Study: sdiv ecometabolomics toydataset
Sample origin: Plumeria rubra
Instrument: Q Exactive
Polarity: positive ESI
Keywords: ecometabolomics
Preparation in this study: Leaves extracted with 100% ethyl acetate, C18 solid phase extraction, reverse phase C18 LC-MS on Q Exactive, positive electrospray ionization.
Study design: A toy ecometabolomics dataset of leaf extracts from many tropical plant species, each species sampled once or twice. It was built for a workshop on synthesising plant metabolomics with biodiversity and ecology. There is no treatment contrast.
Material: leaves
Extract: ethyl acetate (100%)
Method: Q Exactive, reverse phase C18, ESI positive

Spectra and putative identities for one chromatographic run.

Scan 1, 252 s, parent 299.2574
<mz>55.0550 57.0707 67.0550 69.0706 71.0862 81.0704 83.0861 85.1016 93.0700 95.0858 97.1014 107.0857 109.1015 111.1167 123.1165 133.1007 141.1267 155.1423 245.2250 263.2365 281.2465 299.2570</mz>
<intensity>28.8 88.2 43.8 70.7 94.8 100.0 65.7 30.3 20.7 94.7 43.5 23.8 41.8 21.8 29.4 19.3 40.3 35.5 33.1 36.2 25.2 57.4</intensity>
<ion>"C4H7+" "C4H9+" "C5H7+" "C5H9+" "C5H11+" "C6H9+" "C6H11+" "C6H13+" "C7H9+" "C7H11+" "C7H13+" "C8H11+" "C8H13+" "C8H15+" "C9H15+" "C10H13+" "C9H17O+" "" "" "C18H31O+ (2 H2O lost)" "C18H33O2+ (H2O lost)" "C18H35O3+ precursor"</ion>
Call: Composition C18H35O3+; not identified further. Likely class: Fatty Acyls.

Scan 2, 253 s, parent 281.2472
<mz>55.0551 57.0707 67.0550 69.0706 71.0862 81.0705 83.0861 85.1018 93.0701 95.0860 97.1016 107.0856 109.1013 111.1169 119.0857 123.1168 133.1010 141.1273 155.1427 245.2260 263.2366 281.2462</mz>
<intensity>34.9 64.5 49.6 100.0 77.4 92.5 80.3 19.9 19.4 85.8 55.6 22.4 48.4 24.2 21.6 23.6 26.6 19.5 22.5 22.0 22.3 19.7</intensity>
<ion>"C4H7+" "C4H9+" "C5H7+" "C5H9+" "C5H11+" "C6H9+" "C6H11+" "C6H13+" "C7H9+" "C7H11+" "C7H13+" "C8H11+" "C8H13+" "C8H15+" "C9H11+" "C9H15+" "C10H13+" "C9H17O+" "C10H19O+" "C18H29+ (2 H2O lost)" "C18H31O+ (H2O lost)" "C18H33O2+ precursor"</ion>
Call: Composition C18H33O2+; not identified further. Likely class: Fatty Acyls.

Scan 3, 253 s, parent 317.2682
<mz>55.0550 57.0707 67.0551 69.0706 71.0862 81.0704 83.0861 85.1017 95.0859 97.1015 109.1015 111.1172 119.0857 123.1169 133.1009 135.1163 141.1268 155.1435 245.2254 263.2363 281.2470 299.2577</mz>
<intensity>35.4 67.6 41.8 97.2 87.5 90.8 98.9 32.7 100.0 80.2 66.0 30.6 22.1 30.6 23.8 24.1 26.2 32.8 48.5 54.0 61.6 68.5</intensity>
<ion>"C4H7+" "C4H9+" "C5H7+" "C5H9+" "C5H11+" "C6H9+" "C6H11+" "" "C7H11+" "C7H13+" "C8H13+" "" "" "" "" "" "" "" "" "C18H31O+ (3 H2O lost)" "" ""</ion>
Call: Formula C18H36O4, ion [M+H]+. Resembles 9,10-Dihydroxystearic acid (CCCCCCCCC(O)C(O)CCCCCCCC(=O)O) but not peak for peak; possibly an isomer. In shorthand, FA 18:0;O2. Chain isomers are possible. Compound class: Fatty Acyls.

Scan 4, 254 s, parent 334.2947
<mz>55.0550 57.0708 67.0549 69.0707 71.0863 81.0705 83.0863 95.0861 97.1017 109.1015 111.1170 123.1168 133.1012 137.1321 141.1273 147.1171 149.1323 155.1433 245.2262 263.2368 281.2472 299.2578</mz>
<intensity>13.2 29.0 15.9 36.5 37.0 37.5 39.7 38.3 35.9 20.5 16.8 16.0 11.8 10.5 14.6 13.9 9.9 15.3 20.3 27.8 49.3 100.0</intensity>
<ion>"C4H7+" "C4H9+" "C5H7+" "C5H9+" "C5H11+" "C6H9+" "C6H11+" "C7H11+" "C7H13+" "C8H13+" "" "" "" "" "" "" "" "" "C18H29+ (H11NO4 lost)" "C18H31O+ (H9NO3 lost)" "C18H33O2+ (2 H2O + NH3 lost)" "C18H35O3+ (H2O + NH3 lost)"</ion>
Call: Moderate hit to 9,10-Dihydroxystearic acid, CCCCCCCCC(O)C(O)CCCCCCCC(=O)O; C18H36O4 as [M+NH4]+. The formula is firmer than the structure. Chain isomers are possible. Belongs to Lipids and lipid-like molecules / Fatty Acyls.

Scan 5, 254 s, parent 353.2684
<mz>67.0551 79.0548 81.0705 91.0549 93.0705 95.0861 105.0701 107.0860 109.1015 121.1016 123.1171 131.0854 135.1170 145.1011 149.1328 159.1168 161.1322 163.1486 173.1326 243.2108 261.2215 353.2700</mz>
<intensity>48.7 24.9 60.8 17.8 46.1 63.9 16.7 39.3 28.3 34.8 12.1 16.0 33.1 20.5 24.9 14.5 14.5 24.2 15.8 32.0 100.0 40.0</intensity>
<ion>"C5H7+" "C6H7+" "C6H9+" "C7H7+" "C7H9+" "C7H11+" "C8H9+" "C8H11+" "C8H13+" "C9H13+" "C9H15+" "C10H11+" "C10H15+" "C11H13+" "C11H17+" "C12H15+" "C12H17+" "C12H19+" "C13H17+" "C18H27+" "C18H29O+ (C3H8O3 lost)" "C21H37O4+ precursor"</ion>
Call: Composition C21H37O4+; not identified further. Likely class: Fatty Acyls.

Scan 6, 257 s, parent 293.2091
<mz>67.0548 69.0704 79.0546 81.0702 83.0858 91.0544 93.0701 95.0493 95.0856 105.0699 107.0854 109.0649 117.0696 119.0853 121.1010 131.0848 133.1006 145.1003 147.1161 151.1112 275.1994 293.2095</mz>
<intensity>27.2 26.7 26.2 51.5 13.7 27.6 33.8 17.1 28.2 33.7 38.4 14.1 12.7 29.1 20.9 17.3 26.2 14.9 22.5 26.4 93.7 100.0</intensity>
<ion>"C5H7+" "C5H9+" "C6H7+" "C6H9+" "C6H11+" "C7H7+" "C7H9+" "C6H7O+" "C7H11+" "C8H9+" "C8H11+" "C7H9O+" "C9H9+" "C9H11+" "C9H13+" "C10H11+" "C10H13+" "" "" "C10H15O+" "C18H27O2+ (H2O lost)" "C18H29O3+ precursor"</ion>
Call: FA 18:2;O3, C18H32O5, [M+H-2H2O]+ (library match). Only the carbons, unsaturation and extra oxygens of the chain are known. (fatty acid)

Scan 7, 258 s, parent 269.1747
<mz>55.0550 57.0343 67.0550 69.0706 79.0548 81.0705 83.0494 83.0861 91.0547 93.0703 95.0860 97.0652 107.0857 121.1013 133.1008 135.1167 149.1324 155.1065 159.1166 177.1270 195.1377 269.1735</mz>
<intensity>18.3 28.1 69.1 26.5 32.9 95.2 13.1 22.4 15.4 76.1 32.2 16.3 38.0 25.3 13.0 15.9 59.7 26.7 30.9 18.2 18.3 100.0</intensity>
<ion>"C4H7+" "C3H5O+" "C5H7+" "C5H9+" "C6H7+" "C6H9+" "C5H7O+" "C6H11+" "C7H7+" "C7H9+" "C7H11+" "C6H9O+" "C8H11+" "C9H13+" "C10H13+" "C10H15+" "C11H17+" "C9H15O2+" "C12H15+" "C12H17O+ (C3H8O3 lost)" "" "C15H25O4+ precursor"</ion>
Call: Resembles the [M+H-H2O]+ spectrum of Dodecanedioic acid (O=C(O)CCCCCCCCCCC(=O)O, m/z 213.1485); the precursor differs by +C3H4O. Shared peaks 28, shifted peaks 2. Ion formula C15H25O4+. The scaffold is a hypothesis.

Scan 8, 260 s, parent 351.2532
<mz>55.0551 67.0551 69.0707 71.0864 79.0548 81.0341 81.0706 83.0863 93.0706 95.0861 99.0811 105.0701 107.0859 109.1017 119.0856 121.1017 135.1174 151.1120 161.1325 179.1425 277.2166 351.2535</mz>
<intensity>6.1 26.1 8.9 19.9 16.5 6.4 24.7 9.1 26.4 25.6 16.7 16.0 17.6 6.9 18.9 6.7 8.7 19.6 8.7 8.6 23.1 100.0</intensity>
<ion>"C4H7+" "C5H7+" "C5H9+" "C5H11+" "C6H7+" "C5H5O+" "C6H9+" "C6H11+" "C7H9+" "C7H11+" "C6H11O+" "C8H9+" "C8H11+" "C8H13+" "C9H11+" "C9H13+" "C10H15+" "C10H15O+" "C12H17+" "C12H19O+" "C18H29O2+ (C3H6O2 lost)" "C21H35O4+ precursor"</ion>
Call: Composition C21H35O4+; not identified further.

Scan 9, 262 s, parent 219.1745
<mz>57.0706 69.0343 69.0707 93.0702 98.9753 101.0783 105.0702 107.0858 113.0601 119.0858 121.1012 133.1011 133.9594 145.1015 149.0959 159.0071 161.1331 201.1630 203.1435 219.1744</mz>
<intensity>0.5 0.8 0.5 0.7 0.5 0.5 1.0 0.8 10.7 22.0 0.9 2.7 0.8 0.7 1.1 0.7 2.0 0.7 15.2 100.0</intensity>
<ion>"" "" "" "" "" "" "C8H9+" "" "" "C9H11+" "C9H13+ (C6H10O lost)" "C10H13+ (C5H10O lost)" "" "" "C10H13O+ (C5H10 lost)" "" "C12H17+ (C3H6O lost)" "" "C14H19O+ (CH4 lost)" "C15H23O+ precursor"</ion>
Call: Composition C15H23O+; not identified further.
Candidates for C15H24O2 [M+H-H2O]+, with the chance of each: 30% 3,5-Di-tert-butyl-4-hydroxybenzyl alcohol, CC(C)(C)c1cc(CO)cc(C(C)(C)C)c1O; 70% something else

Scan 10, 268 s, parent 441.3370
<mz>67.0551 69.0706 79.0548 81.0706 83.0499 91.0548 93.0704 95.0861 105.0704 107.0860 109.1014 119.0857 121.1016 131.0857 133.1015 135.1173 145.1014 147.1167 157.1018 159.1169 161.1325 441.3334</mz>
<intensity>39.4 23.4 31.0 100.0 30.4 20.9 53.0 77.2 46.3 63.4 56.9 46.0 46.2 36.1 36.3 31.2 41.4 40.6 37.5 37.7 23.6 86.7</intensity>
<ion>"C5H7+" "C5H9+" "C6H7+" "C6H9+" "C5H7O+" "C7H7+" "C7H9+" "C7H11+" "C8H9+" "C8H11+" "C8H13+" "C9H11+" "C9H13+" "C10H11+" "C10H13+" "C10H15+" "C11H13+" "C11H15+" "C12H13+" "C12H15+" "C12H17+" "C29H45O3+ precursor"</ion>
Call: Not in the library, but it fragments like a known compound (COC(=O)C1(C)CCC2(C)CCC3(C)C(=C2C1)CC(=O)C1C2(C)CCC(O)C(C)(C)C2CCC13C) offset by -44.0262 = -C2H4O. 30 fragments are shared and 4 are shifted. So [M+H]+ of C29H44O3. The link is tentative.

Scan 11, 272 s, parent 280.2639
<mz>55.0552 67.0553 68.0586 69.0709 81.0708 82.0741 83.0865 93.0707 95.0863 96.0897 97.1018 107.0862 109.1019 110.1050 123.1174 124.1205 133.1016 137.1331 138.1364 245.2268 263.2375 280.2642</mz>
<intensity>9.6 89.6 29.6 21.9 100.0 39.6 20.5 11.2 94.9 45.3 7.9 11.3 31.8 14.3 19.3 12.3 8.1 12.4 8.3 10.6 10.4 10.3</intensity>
<ion>"C4H7+" "C5H7+" "" "C5H9+" "C6H9+" "" "C6H11+" "C7H9+" "C7H11+" "" "C7H13+" "C8H11+" "C8H13+" "" "C9H15+" "" "C10H13+" "C10H17+" "" "C18H29+ (H2O + NH3 lost)" "C18H31O+ (NH3 lost)" "C18H34NO+ precursor"</ion>
Call: Composition C18H34NO+; not identified further.

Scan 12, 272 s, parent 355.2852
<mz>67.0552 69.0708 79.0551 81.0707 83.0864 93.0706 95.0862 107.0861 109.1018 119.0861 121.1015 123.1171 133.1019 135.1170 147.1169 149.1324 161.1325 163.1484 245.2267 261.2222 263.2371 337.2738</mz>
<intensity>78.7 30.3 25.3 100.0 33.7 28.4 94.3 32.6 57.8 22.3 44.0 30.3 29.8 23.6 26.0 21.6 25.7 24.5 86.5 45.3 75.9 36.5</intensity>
<ion>"C5H7+" "C5H9+" "C6H7+" "C6H9+" "C6H11+" "C7H9+" "C7H11+" "C8H11+" "C8H13+" "C9H11+" "C9H13+" "C9H15+" "C10H13+" "C10H15+" "C11H15+" "C11H17+" "C12H17+" "C12H19+" "C18H29+" "C18H29O+ (C3H10O3 lost)" "C18H31O+ (C3H8O3 lost)" "C21H37O3+ (H2O lost)"</ion>
Call: Composition C21H39O4+; not identified further.

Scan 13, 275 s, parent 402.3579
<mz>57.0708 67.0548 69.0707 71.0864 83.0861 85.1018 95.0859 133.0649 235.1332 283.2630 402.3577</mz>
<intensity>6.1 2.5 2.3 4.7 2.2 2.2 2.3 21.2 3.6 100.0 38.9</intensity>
<ion>"C4H9+" "" "" "C5H11+" "" "" "" "C9H9O+" "" "C18H35O2+" "C23H48NO4+ precursor"</ion>
Call: Composition C23H48NO4+; not identified further.
Candidates for C23H48NO4 [M]+, with the chance of each: 37% 2-hexadecanoyloxyethyl-bis(2-hydroxyethyl)-methylazanium, CCCCCCCCCCCCCCCC(=O)OCC[N+](C)(CCO)CCO; 63% something else

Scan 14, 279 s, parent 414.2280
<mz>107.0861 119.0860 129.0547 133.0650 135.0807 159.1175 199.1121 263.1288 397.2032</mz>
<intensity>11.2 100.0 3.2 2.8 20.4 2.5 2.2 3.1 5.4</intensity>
<ion>"C8H11+" "C9H11+" "" "" "C9H11O+" "" "" "" "C24H29O5+ (NH3 lost)"</ion>
Call: Ion C24H32NO5+, likely [M+NH4]+ of C24H28O5; structure open.

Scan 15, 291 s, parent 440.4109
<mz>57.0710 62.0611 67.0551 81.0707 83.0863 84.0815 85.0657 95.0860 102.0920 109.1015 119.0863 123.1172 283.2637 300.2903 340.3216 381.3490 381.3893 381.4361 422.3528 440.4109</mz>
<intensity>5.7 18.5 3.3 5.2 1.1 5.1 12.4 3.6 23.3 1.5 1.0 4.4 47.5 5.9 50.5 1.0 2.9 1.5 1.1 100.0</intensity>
<ion>"C4H9+" "C2H8NO+" "C5H7+" "C6H9+" "" "C5H10N+" "C5H9O+" "C7H11+" "C5H12NO+" "" "" "C9H15+" "C18H35O2+" "C18H38NO2+" "C21H42NO2+" "" "" "" "" "C27H54NO3+ precursor"</ion>
Call: Ion C27H54NO3+, likely [M+H]+ of C27H53NO3; structure open. Likely class: Fatty Acyls.
Candidates for C27H53NO3 [M+H]+, with the chance of each: 20% CCCCCCCCCCCCCCCC(=O)OCCN1C(C)(C)CC(O)CC1(C)C (in silico); 80% something else

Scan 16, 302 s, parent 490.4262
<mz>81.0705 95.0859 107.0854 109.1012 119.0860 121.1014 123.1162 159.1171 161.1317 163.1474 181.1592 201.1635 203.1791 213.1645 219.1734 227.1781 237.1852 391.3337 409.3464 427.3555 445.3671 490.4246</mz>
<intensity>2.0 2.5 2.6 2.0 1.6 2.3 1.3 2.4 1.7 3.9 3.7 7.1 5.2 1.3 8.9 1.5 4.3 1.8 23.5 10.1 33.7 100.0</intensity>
<ion>"C6H9+" "C7H11+" "C8H11+" "C8H13+" "C9H11+" "C9H13+" "" "C12H15+" "" "" "C12H21O+" "C15H21+" "C15H23+" "" "" "" "C15H25O2+" "" "C29H45O+ (C2H11NO2 lost)" "C29H47O2+ (C2H9NO lost)" "C29H49O3+ (C2H7N lost)" "C31H56NO3+ precursor"</ion>
Call: Composition C31H56NO3+; not identified further.

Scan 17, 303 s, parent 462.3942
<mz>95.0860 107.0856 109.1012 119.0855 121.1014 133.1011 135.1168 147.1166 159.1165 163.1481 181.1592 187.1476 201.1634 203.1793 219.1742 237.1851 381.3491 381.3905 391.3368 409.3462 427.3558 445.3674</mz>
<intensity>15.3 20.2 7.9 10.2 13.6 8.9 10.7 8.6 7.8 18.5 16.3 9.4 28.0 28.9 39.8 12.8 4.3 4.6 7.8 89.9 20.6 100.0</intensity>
<ion>"C7H11+" "C8H11+" "C8H13+" "C9H11+" "C9H13+" "C10H13+" "C10H15+" "C11H15+" "C12H15+" "C12H19+" "C12H21O+" "C14H19+" "C15H21+" "C15H23+" "C15H23O+" "C15H25O2+" "" "" "C29H43+ (H9NO3 lost)" "C29H45O+ (2 H2O + NH3 lost)" "C29H47O2+ (H2O + NH3 lost)" "C29H49O3+ (NH3 lost)"</ion>
Call: Composition C29H52NO3+; not identified further.

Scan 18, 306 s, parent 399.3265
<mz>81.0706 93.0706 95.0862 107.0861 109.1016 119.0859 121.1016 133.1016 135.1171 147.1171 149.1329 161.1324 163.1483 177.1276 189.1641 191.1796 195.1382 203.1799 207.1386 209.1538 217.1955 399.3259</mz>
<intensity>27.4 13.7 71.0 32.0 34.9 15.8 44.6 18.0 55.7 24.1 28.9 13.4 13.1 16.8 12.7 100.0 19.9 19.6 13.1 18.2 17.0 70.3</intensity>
<ion>"C6H9+" "C7H9+" "C7H11+" "C8H11+" "C8H13+" "C9H11+" "C9H13+" "C10H13+" "C10H15+" "C11H15+" "C11H17+" "C12H17+" "C12H19+" "C12H17O+" "C14H21+" "C14H23+" "C12H19O2+" "C15H23+" "C13H19O2+" "C13H21O2+" "C16H25+" "C27H43O2+ precursor"</ion>
Call: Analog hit: Obeticholic acid | CCC1C(O)C2C3CCC(C(C)CCC(=O)O)C3(C)CCC2C2(C)CCC(O)CC12 | [M+H-2H2O]+ | delta +14.0157 | +CH2. 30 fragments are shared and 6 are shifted. Ion formula C27H43O2+. Suggests one more CH2 (methylated form or homolog). The scaffold is a hypothesis.

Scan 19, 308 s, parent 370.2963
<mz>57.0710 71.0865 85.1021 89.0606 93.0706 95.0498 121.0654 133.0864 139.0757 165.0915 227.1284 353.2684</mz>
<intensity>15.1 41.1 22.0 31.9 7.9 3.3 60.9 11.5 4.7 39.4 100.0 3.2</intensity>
<ion>"C4H9+" "C5H11+" "C6H13+" "" "C7H9+" "" "C8H9O+" "" "C8H11O2+" "C10H13O2+" "C12H19O4+" ""</ion>
Call: Ion C21H40NO4+, likely [M+NH4]+ of C21H36O4; structure open. Likely class: Phenol ethers.
Candidates for C21H36O4 [M+NH4]+, with the chance of each: 29% CCCCCCC(C)(C)c1ccc(OCCOCCOCCO)cc1; 71% something else

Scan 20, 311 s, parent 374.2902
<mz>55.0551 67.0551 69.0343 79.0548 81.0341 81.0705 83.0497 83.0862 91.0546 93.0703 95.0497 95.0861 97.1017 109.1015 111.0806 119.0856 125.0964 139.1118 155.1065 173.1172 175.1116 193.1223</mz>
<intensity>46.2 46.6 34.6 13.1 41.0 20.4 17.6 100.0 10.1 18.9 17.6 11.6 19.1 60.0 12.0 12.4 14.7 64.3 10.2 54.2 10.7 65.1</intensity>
<ion>"C4H7+" "C5H7+" "C4H5O+" "C6H7+" "C5H5O+" "C6H9+" "C5H7O+" "C6H11+" "C7H7+" "C7H9+" "C6H7O+" "C7H11+" "C7H13+" "C8H13+" "C7H11O+" "C9H11+" "C8H13O+" "C9H15O+" "C9H15O2+" "C9H17O3+" "C12H15O+" "C12H17O2+"</ion>
Call: Composition C20H40NO5+; not identified further. Likely class: Fatty Acyls.
